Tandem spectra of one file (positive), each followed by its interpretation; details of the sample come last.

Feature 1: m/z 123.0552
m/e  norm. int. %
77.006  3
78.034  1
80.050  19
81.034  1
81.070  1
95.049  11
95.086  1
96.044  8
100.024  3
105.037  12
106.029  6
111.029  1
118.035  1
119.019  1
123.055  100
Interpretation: [M+H]+ of C6H6N2O: Nicotinamide, NC(=O)c1cccnc1. RT = 1.3 min.
Peaks:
123.055: C6H7N2O+ (precursor)
106.029: C6H4NO+ (NH3 lost)
96.044: C5H6NO+ (HCN lost)
81.034: C5H5O+ (CH2N2 lost)
80.050: C5H6N+ (HNCO lost)
78.034: C5H4N+ (CH3NO lost)
Possible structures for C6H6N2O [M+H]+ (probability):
Nicotinamide, NC(=O)c1cccnc1 93%
not listed 7%

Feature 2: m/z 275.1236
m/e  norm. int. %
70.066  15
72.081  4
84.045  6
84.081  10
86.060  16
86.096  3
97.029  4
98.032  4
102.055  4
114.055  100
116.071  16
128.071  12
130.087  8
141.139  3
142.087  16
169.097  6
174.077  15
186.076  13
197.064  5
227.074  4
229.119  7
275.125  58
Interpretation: C11H19N2O6+; most likely C11H18N2O6 as [M+H]+. No structure assigned. RT = 1.5 min.
Peaks:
275.125: C11H19N2O6+ (precursor)
229.119: C10H17N2O4+ (CH2O2 lost)
186.076: C8H12NO4+ (C3H7NO2 lost)
174.077: C7H12NO4+
169.097: C8H13N2O2+
142.087: C7H12NO2+
130.087: C6H12NO2+
128.071: C6H10NO2+
116.071: C5H10NO2+
114.055: C5H8NO2+
102.055: C4H8NO2+
97.029: C5H5O2+
86.060: C4H8NO+
84.081: C5H10N+
84.045: C4H6NO+
72.081: C4H10N+
70.066: C4H8N+

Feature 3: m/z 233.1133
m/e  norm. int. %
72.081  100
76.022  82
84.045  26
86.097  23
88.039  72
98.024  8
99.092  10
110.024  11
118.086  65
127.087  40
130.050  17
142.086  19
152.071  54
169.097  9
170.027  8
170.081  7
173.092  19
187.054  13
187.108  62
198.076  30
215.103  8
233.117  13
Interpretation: C9H17N2O5+; most likely C9H16N2O5 as [M+H]+. No structure assigned. RT = 2.0 min.
Peaks:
215.103: C9H15N2O4+ (H2O lost)
198.076: C9H12NO4+ (H2O + NH3 lost)
187.108: C8H15N2O3+ (CH2O2 lost)
173.092: C7H13N2O3+ (C2H4O2 lost)
170.081: C8H12NO3+ (CH5NO2 lost)
169.097: C8H13N2O2+ (CH2O2 + H2O lost)
152.071: C8H10NO2+ (CH7NO3 lost)
142.086: C7H12NO2+ (C2H5NO3 lost)
130.050: C5H8NO3+
127.087: C6H11N2O+
118.086: C5H12NO2+
110.024: C5H4NO2+
99.092: C5H11N2+
98.024: C4H4NO2+
88.039: C3H6NO2+
86.097: C5H12N+
84.045: C4H6NO+
72.081: C4H10N+
Possible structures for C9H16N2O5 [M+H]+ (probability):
Aspartyl-Valine, CC(C)C(NC(=O)C(N)CC(=O)O)C(=O)O 18%
not listed 82%

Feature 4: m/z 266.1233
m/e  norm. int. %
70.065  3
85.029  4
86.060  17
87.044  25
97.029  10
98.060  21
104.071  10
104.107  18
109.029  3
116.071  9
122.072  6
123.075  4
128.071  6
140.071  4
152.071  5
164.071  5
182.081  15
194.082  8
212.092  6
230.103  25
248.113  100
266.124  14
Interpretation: Level 3: related to the [M+H]+ ion of a known compound, O=CC(NCC(O)C(O)CO)C(O)C(O)C(O)CO, with -H2O (-18.0106 Da). 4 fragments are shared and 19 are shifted. That gives C10H20NO7+. The scaffold is a hypothesis. RT = 1.1 min.
Peaks:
266.124: C10H20NO7+ (precursor)
248.113: C10H18NO6+ (H2O lost)
230.103: C10H16NO5+ (2 H2O lost)
212.092: C10H14NO4+ (3 H2O lost)
194.082: C10H12NO3+ (H8O4 lost)
182.081: C9H12NO3+ (CH8O4 lost)
164.071: C9H10NO2+
152.071: C8H10NO2+
140.071: C7H10NO2+
128.071: C6H10NO2+
116.071: C5H10NO2+
109.029: C6H5O2+
104.071: C4H10NO2+
98.060: C5H8NO+
97.029: C5H5O2+
87.044: C4H7O2+
86.060: C4H8NO+
85.029: C4H5O2+

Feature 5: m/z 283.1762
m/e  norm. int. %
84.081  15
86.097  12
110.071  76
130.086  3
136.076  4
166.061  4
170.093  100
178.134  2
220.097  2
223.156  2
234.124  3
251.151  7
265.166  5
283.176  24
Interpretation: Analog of Histidinyl-Leucine (CC(C)CC(NC(=O)C(N)Cc1c[nH]cn1)C(=O)O); mass difference +14.0157, +CH2. 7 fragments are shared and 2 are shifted. Formula C13H22N4O3, [M+H]+. The formula is firmer than the structure. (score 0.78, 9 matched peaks). RT = 1.8 min.
Peaks:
283.176: C13H23N4O3+ (precursor)
265.166: C13H21N4O2+ (H2O lost)
251.151: C12H19N4O2+ (CH4O lost)
223.156: C11H19N4O+ (C2H4O2 lost)
178.134: C10H16N3+
170.093: C7H12N3O2+
166.061: C7H8N3O2+
136.076: C8H10NO+
130.086: C6H12NO2+
110.071: C5H8N3+
86.097: C5H12N+
84.081: C5H10N+

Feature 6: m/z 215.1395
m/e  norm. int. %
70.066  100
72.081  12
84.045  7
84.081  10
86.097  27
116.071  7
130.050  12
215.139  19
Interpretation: H-Pro-Val-OH, C10H18N2O3, [M+H]+, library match (level 2). SMILES CC(C)C(NC(=O)C1CCCN1)C(=O)O. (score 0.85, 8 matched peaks). RT = 1.8 min.
Peaks:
215.139: C10H19N2O3+ (precursor)
116.071: C5H10NO2+ (C5H9NO lost)
86.097: C5H12N+
84.081: C5H10N+
84.045: C4H6NO+
72.081: C4H10N+ valine immonium
70.066: C4H8N+ pyrrolinium (proline/pyrrolidine immonium)

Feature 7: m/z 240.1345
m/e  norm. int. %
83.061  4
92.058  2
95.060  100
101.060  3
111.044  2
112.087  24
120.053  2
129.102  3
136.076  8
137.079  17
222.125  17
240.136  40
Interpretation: C11H18N3O3+; most likely C11H17N3O3 as [M+H]+. No structure assigned. RT = 2.1 min.
Peaks:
240.136: C11H18N3O3+ (precursor)
222.125: C11H16N3O2+ (H2O lost)
136.076: C8H10NO+
112.087: C5H10N3+
95.060: C5H7N2+

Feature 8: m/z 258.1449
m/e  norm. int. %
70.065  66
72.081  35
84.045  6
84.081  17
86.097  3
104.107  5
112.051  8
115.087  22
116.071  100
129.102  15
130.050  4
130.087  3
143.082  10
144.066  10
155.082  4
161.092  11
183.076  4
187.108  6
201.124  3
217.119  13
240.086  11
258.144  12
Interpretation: C11H20N3O4+; most likely C11H19N3O4 as [M+H]+. No structure assigned. RT = 1.7 min.
Peaks:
258.144: C11H20N3O4+ (precursor)
217.119: C9H17N2O4+ (C2H3N lost)
187.108: C8H15N2O3+ (C3H5NO lost)
183.076: C8H11N2O3+ (C3H9NO lost)
161.092: C6H13N2O3+ (C5H7NO lost)
144.066: C6H10NO3+
143.082: C6H11N2O2+
129.102: C6H13N2O+
116.071: C5H10NO2+
115.087: C5H11N2O+
112.051: C4H6N3O+
104.107: C5H14NO+
84.081: C5H10N+
84.045: C4H6NO+
72.081: C4H10N+
70.065: C4H8N+
Possible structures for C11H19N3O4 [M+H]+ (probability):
Ala-Ala-Pro, CC(N)C(=O)NC(C)C(=O)N1CCCC1C(=O)O 14%
not listed 86%

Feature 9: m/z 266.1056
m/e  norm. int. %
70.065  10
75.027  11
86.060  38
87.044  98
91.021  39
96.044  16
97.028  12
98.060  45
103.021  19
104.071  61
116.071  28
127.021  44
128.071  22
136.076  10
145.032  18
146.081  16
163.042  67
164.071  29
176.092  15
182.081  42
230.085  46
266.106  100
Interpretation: C10H20NO5S+; most likely C10H19NO5S as [M+H]+. No structure assigned. RT = 1.7 min.
Peaks:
266.106: C10H20NO5S+ (precursor)
230.085: C10H16NO3S+ (2 H2O lost)
182.081: C9H12NO3+ (CH8O2S lost)
176.092: C7H14NO4+ (C3H6OS lost)
164.071: C9H10NO2+
163.042: C6H11O3S+
146.081: C6H12NO3+
145.032: C6H9O2S+
136.076: C8H10NO+
128.071: C6H10NO2+
127.021: C6H7OS+
116.071: C5H10NO2+
104.071: C4H10NO2+
103.021: C4H7OS+
98.060: C5H8NO+
97.028: C5H5O2+
96.044: C5H6NO+
91.021: C3H7OS+
87.044: C4H7O2+
86.060: C4H8NO+
75.027: C3H7S+
70.065: C4H8N+

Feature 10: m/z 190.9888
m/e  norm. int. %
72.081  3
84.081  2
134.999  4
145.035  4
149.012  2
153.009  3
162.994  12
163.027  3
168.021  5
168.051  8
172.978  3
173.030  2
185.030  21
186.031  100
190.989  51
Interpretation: No annotation. RT = 0.8 min

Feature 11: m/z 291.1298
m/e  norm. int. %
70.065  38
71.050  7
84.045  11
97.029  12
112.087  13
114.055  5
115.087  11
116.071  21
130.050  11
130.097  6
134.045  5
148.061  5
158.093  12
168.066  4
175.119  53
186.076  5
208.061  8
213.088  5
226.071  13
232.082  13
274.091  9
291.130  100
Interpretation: C10H19N4O6+; most likely C10H18N4O6 as [M+H]+. No structure assigned. RT = 1.5 min.
Peaks:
291.130: C10H19N4O6+ (precursor)
232.082: C9H14NO6+ (CH5N3 lost)
213.088: C9H13N2O4+ (CH6N2O2 lost)
186.076: C8H12NO4+
175.119: C6H15N4O2+
168.066: C8H10NO3+
158.093: C6H12N3O2+
148.061: C5H10NO4+
134.045: C4H8NO4+
130.097: C5H12N3O+
130.050: C5H8NO3+
116.071: C5H10NO2+
115.087: C5H11N2O+
114.055: C5H8NO2+
112.087: C5H10N3+
97.029: C5H5O2+
84.045: C4H6NO+
71.050: C4H7O+
70.065: C4H8N+
Possible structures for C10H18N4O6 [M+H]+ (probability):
N=C(N)NCCCC(NC(=O)CC(O)C(=O)O)C(=O)O 21%
N2-(3-Carboxy-2-hydroxy-1-oxopropyl)arginine, N=C(N)NCCCC(NC(=O)C(O)CC(=O)O)C(=O)O 5%
Argininosuccinic acid, N=C(NCCCC(N)C(=O)O)NC(CC(=O)O)C(=O)O 3%
not listed 71%

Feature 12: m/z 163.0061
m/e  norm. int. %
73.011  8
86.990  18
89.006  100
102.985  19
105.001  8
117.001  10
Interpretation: Composition C5H7O4S+; not identified further. RT = 1.7 min.
Peaks:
117.001: C4H5O2S+ (CH2O2 lost)
105.001: C3H5O2S+ (C2H2O2 lost)
102.985: C3H3O2S+ (C2H4O2 lost)
89.006: C3H5OS+ (C2H2O3 lost)
86.990: C3H3OS+ (C2H4O3 lost)
73.011: C3H5S+ (C2H2O4 lost)

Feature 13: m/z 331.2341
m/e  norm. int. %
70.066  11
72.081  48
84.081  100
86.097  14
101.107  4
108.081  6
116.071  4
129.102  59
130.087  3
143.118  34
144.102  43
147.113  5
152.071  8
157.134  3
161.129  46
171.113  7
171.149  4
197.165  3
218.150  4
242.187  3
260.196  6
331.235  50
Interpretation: C15H31N4O4+; most likely C15H30N4O4 as [M+H]+. No structure assigned. RT = 1.7 min.
Peaks:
331.235: C15H31N4O4+ (precursor)
260.196: C12H26N3O3+ (C3H5NO lost)
218.150: C9H20N3O3+
171.149: C9H19N2O+
171.113: C8H15N2O2+
161.129: C7H17N2O2+
152.071: C8H10NO2+
147.113: C6H15N2O2+
144.102: C7H14NO2+
143.118: C7H15N2O+
129.102: C6H13N2O+
116.071: C5H10NO2+
108.081: C7H10N+
86.097: C5H12N+
84.081: C5H10N+
72.081: C4H10N+
70.066: C4H8N+

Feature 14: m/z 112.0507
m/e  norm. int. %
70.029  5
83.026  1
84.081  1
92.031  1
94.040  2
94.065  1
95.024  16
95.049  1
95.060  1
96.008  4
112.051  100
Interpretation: C4H6N3O+; most likely C4H5N3O as [M+H]+. No structure assigned. RT = 2.1 min.
Peaks:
112.051: C4H6N3O+ (precursor)
95.024: C4H3N2O+ (NH3 lost)
94.040: C4H4N3+ (H2O lost)
70.029: C3H4NO+ (CH2N2 lost)
Possible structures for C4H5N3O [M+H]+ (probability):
Isocytosine, Nc1nc(=O)cc[nH]1 32%
Cytosine, N=c1ccnc(O)[nH]1 9%
not listed 59%

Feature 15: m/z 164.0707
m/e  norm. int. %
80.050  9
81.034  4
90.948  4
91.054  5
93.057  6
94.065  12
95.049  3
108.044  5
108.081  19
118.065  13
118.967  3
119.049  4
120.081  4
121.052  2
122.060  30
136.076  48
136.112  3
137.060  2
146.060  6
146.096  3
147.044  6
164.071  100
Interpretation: Composition C9H10NO2+; not identified further. RT = 0.7 min.
Peaks:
164.071: C9H10NO2+ (precursor)
147.044: C9H7O2+ (NH3 lost)
146.060: C9H8NO+ (H2O lost)
137.060: C8H9O2+ (HCN lost)
136.076: C8H10NO+ (CO lost)
122.060: C7H8NO+ (C2H2O lost)
120.081: C8H10N+ (CO2 lost)
119.049: C8H7O+ (CH3NO lost)
118.065: C8H8N+ (CH2O2 lost)
108.081: C7H10N+ (C2O2 lost)
108.044: C6H6NO+ (C3H4O lost)
95.049: C6H7O+ (C3H3NO lost)
94.065: C6H8N+ (C3H2O2 lost)
93.057: C6H7N+•
91.054: C7H7+ (C2H3NO2 lost)
81.034: C5H5O+ (C4H5NO lost)
80.050: C5H6N+ (C4H4O2 lost)

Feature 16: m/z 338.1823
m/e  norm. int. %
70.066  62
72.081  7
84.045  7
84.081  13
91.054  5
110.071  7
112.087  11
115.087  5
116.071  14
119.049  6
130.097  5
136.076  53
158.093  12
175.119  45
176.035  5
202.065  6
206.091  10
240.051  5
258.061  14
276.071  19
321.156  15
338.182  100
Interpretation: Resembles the [M+H]+ spectrum of 2-(2-amino-3-phenylpropanamido)-5-carbamimidamidopentanoic acid (N=C(N)NCCCC(NC(=O)C(N)Cc1ccccc1)C(=O)O, m/z 322.1874); the precursor differs by +O. (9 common, 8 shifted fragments) So [M+H]+ of C15H23N5O4. Treat the relationship as a lead only. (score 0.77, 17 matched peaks). RT = 1.2 min.
Peaks:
338.182: C15H24N5O4+ (precursor)
321.156: C15H21N4O4+ (NH3 lost)
175.119: C6H15N4O2+
158.093: C6H12N3O2+
136.076: C8H10NO+
130.097: C5H12N3O+
119.049: C8H7O+
116.071: C5H10NO2+
115.087: C5H11N2O+
112.087: C5H10N3+
72.081: C4H10N+
70.066: C4H8N+

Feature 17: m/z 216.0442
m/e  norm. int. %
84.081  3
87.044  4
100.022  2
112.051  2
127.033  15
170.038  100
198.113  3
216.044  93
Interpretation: C7H10N3O3S+; most likely C7H9N3O3S as [M+H]+. No structure assigned. Likely class: Carboxylic acids and derivatives. RT = 1.7 min.
Peaks:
216.044: C7H10N3O3S+ (precursor)
170.038: C6H8N3OS+ (CH2O2 lost)
127.033: C5H7N2S+ (C2H3NO3 lost)
87.044: C4H7O2+
Possible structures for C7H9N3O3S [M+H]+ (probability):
O=C(O)C(CS)Nc1ccnc(=O)[nH]1 (in silico) 19%
NC(=O)N1CC1C1=NC(C(=O)O)CS1 7%
not listed 74%

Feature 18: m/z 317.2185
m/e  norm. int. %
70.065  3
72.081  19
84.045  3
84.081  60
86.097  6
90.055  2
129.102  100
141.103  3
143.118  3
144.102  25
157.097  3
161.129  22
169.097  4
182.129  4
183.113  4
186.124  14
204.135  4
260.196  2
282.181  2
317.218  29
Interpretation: C14H29N4O4+; most likely C14H28N4O4 as [M+H]+. No structure assigned. RT = 1.7 min.
Peaks:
317.218: C14H29N4O4+ (precursor)
186.124: C8H16N3O2+
183.113: C9H15N2O2+
161.129: C7H17N2O2+
144.102: C7H14NO2+
129.102: C6H13N2O+
86.097: C5H12N+
84.081: C5H10N+
72.081: C4H10N+

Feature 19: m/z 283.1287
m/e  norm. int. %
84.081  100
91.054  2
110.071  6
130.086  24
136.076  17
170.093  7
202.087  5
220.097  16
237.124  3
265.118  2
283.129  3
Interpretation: C13H19N2O5+; most likely C13H18N2O5 as [M+H]+. No structure assigned. RT = 1.7 min.
Peaks:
283.129: C13H19N2O5+ (precursor)
220.097: C12H14NO3+ (CH5NO2 lost)
202.087: C12H12NO2+ (CH7NO3 lost)
136.076: C8H10NO+
130.086: C6H12NO2+
84.081: C5H10N+

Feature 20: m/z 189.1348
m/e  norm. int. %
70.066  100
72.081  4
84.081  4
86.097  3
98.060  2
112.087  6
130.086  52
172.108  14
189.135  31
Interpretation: Formula C7H16N4O2, ion [M+H]+. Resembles Arginine methyl ester (O(C)C(=O)C(N)CCCNC(=N)N) but not peak for peak; possibly an isomer. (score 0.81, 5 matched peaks). RT = 1.7 min.
Peaks:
189.135: C7H17N4O2+ (precursor)
172.108: C7H14N3O2+ (NH3 lost)
130.086: C6H12NO2+ (CH5N3 lost)
112.087: C5H10N3+ (C2H7NO2 lost)
70.066: C4H8N+

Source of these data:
Source: Solanum lycopersicum
Mass spectrometer: Q Exactive
Extract: methanol-water (1:1)
Material: Locular Tissue
Method: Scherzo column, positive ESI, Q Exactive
Project: Tomato Endophyte Positive Mode
Repository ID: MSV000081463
